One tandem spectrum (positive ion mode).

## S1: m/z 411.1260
1) 176.0323 <2>
2) 176.0730 <2>
3) 185.0421 <8> C6H10NaO5+
4) 203.0553 <1> C8H11O6+
5) 222.0802 <1>
6) 248.0529 <8> C9H12O8+•
7) 249.0595 <2> C7H14NaO8+
8) 266.9863 <1>
9) 411.1256 <100> C17H24NaO10+ precursor
Interpretation: C17H24NaO10+; most likely C17H24O10 as [M+Na]+. No structure assigned. Another ion of the same compound would help confirm this. (p = 0.90). It comes off at 1.9 min.

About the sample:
Source: Zea mays
Instrument: Q-Exactive
Sample: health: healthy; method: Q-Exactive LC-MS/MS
Study: 3D-Maize I
Keywords: Maize, Metabolomics, LC-MS/MS
Accession: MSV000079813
